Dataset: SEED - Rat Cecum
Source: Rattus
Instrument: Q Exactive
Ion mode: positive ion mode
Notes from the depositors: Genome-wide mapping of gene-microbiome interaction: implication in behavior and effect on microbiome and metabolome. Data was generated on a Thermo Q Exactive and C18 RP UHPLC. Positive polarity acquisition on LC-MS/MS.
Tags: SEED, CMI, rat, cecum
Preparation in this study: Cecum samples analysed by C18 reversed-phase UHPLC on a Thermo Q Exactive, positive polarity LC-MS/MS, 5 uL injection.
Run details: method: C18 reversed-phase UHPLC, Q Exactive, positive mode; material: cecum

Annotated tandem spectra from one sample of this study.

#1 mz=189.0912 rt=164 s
[161.0961,100%] C11H13O+ (CO lost)
[189.0910,70%] precursor
[143.0854,31%] C11H11+ (CH2O2 lost)
[91.0541,13%] C7H7+ (C5H6O2 lost)
[133.1009,13%] C10H13+ (C2O2 lost)
[171.0804,12%] C12H11O+ (H2O lost)
[117.0702,11%] C9H9+ (C3H4O2 lost)
[133.0647,10%] C9H9O+ (C3H4O lost)
[147.0809,10%] C10H11O+ (C2H2O lost)
[119.0854,8%] C9H11+ (C3H2O2 lost)
[105.0698,7%] C8H9+ (C4H4O2 lost)
[145.1009,7%] C11H13+ (CO2 lost)
[128.0625,3%]
[79.0543,2%]
[162.1000,2%]
Ion formula C12H13O2+; adduct and structure open.

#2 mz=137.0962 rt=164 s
[137.0961,100%] precursor
[91.0542,18%] C7H7+ (C2H6O lost)
[119.0855,17%] C9H11+ (H2O lost)
[67.0546,7%] C5H7+ (C4H6O lost)
[93.0699,6%] C7H9+ (C2H4O lost)
[95.0855,4%] C7H11+ (C2H2O lost)
[81.0699,4%] C6H9+ (C3H4O lost)
[109.1011,3%] C8H13+ (CO lost)
[95.0491,3%] C6H7O+ (C3H6 lost)
[96.0443,2%]
[109.0647,2%] C7H9O+ (C2H4 lost)
[79.0544,2%] C6H7+ (C3H6O lost)
[55.0183,1%] C3H3O+ (C6H10 lost)
[114.9706,1%]
[121.0887,1%]
[69.0338,1%] C4H5O+ (C5H8 lost)
[120.0889,1%]
[92.0575,1%]
[94.0733,1%]
Ion formula C9H13O+; adduct and structure open.

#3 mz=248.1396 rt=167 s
[248.1392,100%] precursor
[230.1294,88%] C13H16N3O+ (H2O lost)
[148.1121,26%] C10H14N+
[212.1185,13%] C13H14N3+ (2 H2O lost)
[72.0810,6%] C4H10N+
[148.0865,6%] C8H10N3+
[55.0547,5%] C4H7+
C13H18N3O2+; most likely C13H17N3O2 as [M+H]+. No structure assigned.
Possible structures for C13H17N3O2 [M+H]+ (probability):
  OC12ONC(c3ccccn3)C1N1CCC2CC1: 0.06
  5-[(3-cyano-4,6-dimethyl-2-pyridinyl)amino]pentanoic acid, Cc1cc(C)c(C#N)c(NCCCCC(=O)O)n1: 0.04
  other: 0.90

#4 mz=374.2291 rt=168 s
[86.0965,100%] C5H12N+
[243.1332,47%] C11H19N2O4+
[215.1384,15%] C10H19N2O3+
[367.3977,7%]
[105.9003,7%]
[56.9922,5%]
[56.9154,5%]
C17H32N3O6+; most likely C17H31N3O6 as [M+H]+. No structure assigned.

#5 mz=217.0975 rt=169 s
[175.0867,100%] C10H11N2O+ (C2H2O lost)
[148.0755,24%] C9H10NO+ (C3H3NO lost)
[217.0978,18%] precursor
[174.0786,6%]
[176.0897,5%]
[200.0708,5%] C12H10NO2+ (NH3 lost)
[176.0705,3%]
Level 4: C12H13N2O2+.

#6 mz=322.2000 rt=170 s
[322.2014,100%] precursor
[204.1384,32%] C13H18NO+
[222.1493,26%] C13H20NO2+
[101.0597,20%] C5H9O2+
[55.0548,8%] C4H7+
[223.1436,7%]
[83.0494,6%] C5H7O+
[81.0475,3%]
[65.9037,3%]
Ion formula C18H28NO4+; adduct and structure open.

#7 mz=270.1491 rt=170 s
[270.1487,100%] precursor
[170.0964,59%] C12H12N+
[101.0596,13%] C5H9O2+
[55.0547,6%] C4H7+
[83.0493,4%] C5H7O+
[171.0997,3%]
[127.9192,3%]
[72.9582,3%]
[115.8718,2%]
C17H20NO2+; most likely C17H20NO2 as [M]+. No structure assigned.
Possible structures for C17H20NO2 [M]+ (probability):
  O=C(O)CCCC[n+]1ccc(Cc2ccccc2)cc1 (in silico): 0.09
  O=C(O)CCCC[n+]1cccc(Cc2ccccc2)c1 (in silico): 0.08
  other: 0.83

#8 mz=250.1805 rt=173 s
[250.1800,100%] precursor
[150.1278,60%] C10H16N+
[101.0596,23%] C5H9O2+
[55.0547,12%] C4H7+
[83.0493,5%] C5H7O+
[222.1128,4%]
[166.0492,2%]
[124.0724,2%]
[94.1106,2%]
[50.9956,2%]
Ion formula C15H24NO2+; adduct and structure open.

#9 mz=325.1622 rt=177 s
[263.1613,100%] C14H24NaO3+ (CH2O3 lost)
[325.1617,36%] precursor
[307.1509,32%] C15H24NaO5+ (H2O lost)
[264.1650,10%]
[205.9376,2%]
[70.0654,2%]
C15H26NaO6+; most likely C15H26O6 as [M+Na]+. No structure assigned.

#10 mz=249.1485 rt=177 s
[249.1472,100%] precursor
[231.1380,97%] C15H19O2+ (H2O lost)
[189.1272,73%] C13H17O+ (C2H4O2 lost)
[203.1427,57%] C14H19O+ (CH2O2 lost)
[107.0855,17%] C8H11+
[145.1012,16%] C11H13+
[185.1322,14%] C14H17+ (CH2O2 + H2O lost)
[221.1539,12%] C14H21O2+ (CO lost)
[143.0848,9%] C11H11+
[105.0699,9%] C8H9+
[119.0858,8%] C9H11+
[78.9467,8%]
[161.1325,7%] C12H17+ (C3H4O3 lost)
[76.0936,6%]
[60.0118,5%]
[53.9343,5%]
Ion formula C15H21O3+; adduct and structure open.

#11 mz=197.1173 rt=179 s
[113.0595,100%] C6H9O2+ (C5H8O lost)
[91.0542,72%] C7H7+
[137.0961,59%] C9H13O+ (C2H4O2 lost)
[197.1171,51%] precursor
[83.0493,40%] C5H7O+
[179.1069,34%] C11H15O2+ (H2O lost)
[109.1013,21%] C8H13+ (C3H4O3 lost)
[109.0649,19%] C7H9O+ (C4H8O2 lost)
[69.0338,18%] C4H5O+
[71.0494,16%] C4H7O+
[141.0546,14%] C7H9O3+ (C4H8 lost)
[113.9637,12%]
[95.0492,7%] C6H7O+
[86.0964,6%]
[97.0648,6%] C6H9O+
[72.9374,5%]
[133.1005,5%] C10H13+ (CH2O2 + H2O lost)
[151.1121,5%] C10H15O+ (CH2O2 lost)
[131.9742,5%]
[107.0855,5%] C8H11+ (C3H6O3 lost)
[161.0961,5%] C11H13O+ (2 H2O lost)
[84.0810,3%]
[123.1168,3%]
[114.0629,3%]
[135.1164,3%]
[156.0575,3%]
Ion formula C11H17O3+; adduct and structure open.

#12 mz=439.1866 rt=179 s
[201.0548,100%] C12H9O3+
[256.0599,51%] C14H10NO4+
[439.1853,39%] precursor
[323.0904,33%] C19H15O5+
[298.1073,25%] C17H16NO4+
[72.0808,22%] C4H10N+
[422.1593,14%] C24H24NO6+ (NH3 lost)
[195.0875,12%]
[70.0653,10%] C4H8N+
[387.3092,7%]
[281.3090,7%]
[370.9519,7%]
[84.0810,6%] C5H10N+
[162.0669,6%]
[81.9251,6%]
[60.0409,5%]
Tentative composition C24H27N2O6+.

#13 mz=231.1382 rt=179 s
[189.1272,100%] C13H17O+ (C2H2O lost)
[231.1387,99%] precursor
[185.1328,44%] C14H17+ (CH2O2 lost)
[143.0860,12%] C11H11+ (C4H8O2 lost)
[203.1440,11%] C14H19O+ (CO lost)
[161.1329,11%] C12H17+ (C3H2O2 lost)
[157.1023,9%]
[152.0707,9%]
[84.9600,8%]
[100.8804,8%]
[72.0812,8%]
[88.0397,7%]
[141.8498,7%]
[57.9762,6%]
Ion formula C15H19O2+; adduct and structure open.

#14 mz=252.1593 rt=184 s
[252.1590,100%] precursor
[206.1539,58%] C13H20NO+ (CH2O2 lost)
[234.1488,49%] C14H20NO2+ (H2O lost)
[107.0489,5%] C7H7O+
[128.8739,3%]
[188.2395,3%]
[72.0237,3%]
C14H22NO3+; most likely C14H21NO3 as [M+H]+. No structure assigned.
Possible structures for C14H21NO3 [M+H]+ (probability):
  CC(C)CC(NCCc1ccc(O)cc1)C(=O)O: 0.06
  3-(4-hydroxyphenyl)-2-(3-methylbutylamino)propanoic acid, CC(C)CCNC(Cc1ccc(O)cc1)C(=O)O: 0.04
  other: 0.90

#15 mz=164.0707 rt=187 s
[136.0757,100%] C8H10NO+ (CO lost)
[164.0705,27%] precursor
[105.0697,7%] C8H9+ (CHNO2 lost)
[137.0795,5%]
[140.0705,3%]
[91.0544,3%]
Ion formula C9H10NO2+; adduct and structure open.

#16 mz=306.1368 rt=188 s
[306.1367,100%] precursor
[201.0942,100%] C10H17O2S+
[288.1265,77%] C13H22NO4S+ (H2O lost)
[146.0269,66%] C5H8NO2S+
[228.1053,65%] C11H18NO2S+ (C2H6O3 lost)
[242.1205,52%] C12H20NO2S+ (CH2O2 + H2O lost)
[95.0856,45%] C7H11+
[172.0426,28%] C7H10NO2S+
[87.0264,28%] C4H7S+
[260.1310,19%] C12H22NO3S+ (CH2O2 lost)
[180.1022,19%] C10H14NO2+
[166.0854,18%] C9H12NO2+
[158.0270,9%] C6H8NO2S+
[100.0214,8%] C4H6NS+
[153.0735,7%] C9H13S+
[196.1156,7%] C11H18NS+
[244.1343,6%]
[181.1057,5%]
[132.0117,5%] C4H6NO2S+
[126.0371,5%] C6H8NS+
[55.0184,5%] C3H3O+
[270.1157,5%] C13H20NO3S+ (2 H2O lost)
[182.1006,4%] C10H16NS+
[117.8829,4%]
[61.0111,4%] C2H5S+
[109.9947,4%]
[69.0706,4%] C5H9+
[106.9014,4%]
C13H24NO5S+; most likely C13H23NO5S as [M+H]+. No structure assigned. Likely class: Carboxylic acids and derivatives.

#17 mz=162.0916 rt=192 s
[144.0807,100%] C10H10N+ (H2O lost)
[162.0910,31%] precursor
[84.9597,14%]
[139.9823,14%]
[116.9659,6%]
[91.0543,6%] C7H7+ (C3H5NO lost)
[119.0854,5%] C9H11+ (HNCO lost)
[105.0698,4%] C8H9+ (C2H3NO lost)
[120.0810,4%]
[107.0858,3%]
[133.1009,3%]
[103.0549,3%]
[63.0080,3%]
C10H12NO+; most likely C10H11NO as [M+H]+. No structure assigned.
Possible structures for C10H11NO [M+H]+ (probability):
  Indole-3-ethanol, OCCc1c[nH]c2ccccc12: 0.37
  other: 0.63

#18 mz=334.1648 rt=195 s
[281.1167,100%] C18H17O3+ (2 H2O + NH3 lost)
[133.0649,50%] C9H9O+
[107.0490,29%] C7H7O+
[187.0751,25%] C12H11O2+
[263.1067,13%] C18H15O2+ (H9NO3 lost)
[205.0846,10%]
[161.0593,8%] C10H9O2+
[101.8847,6%]
[232.9727,6%]
C18H24NO5+; most likely C18H20O5 as [M+NH4]+. No structure assigned.
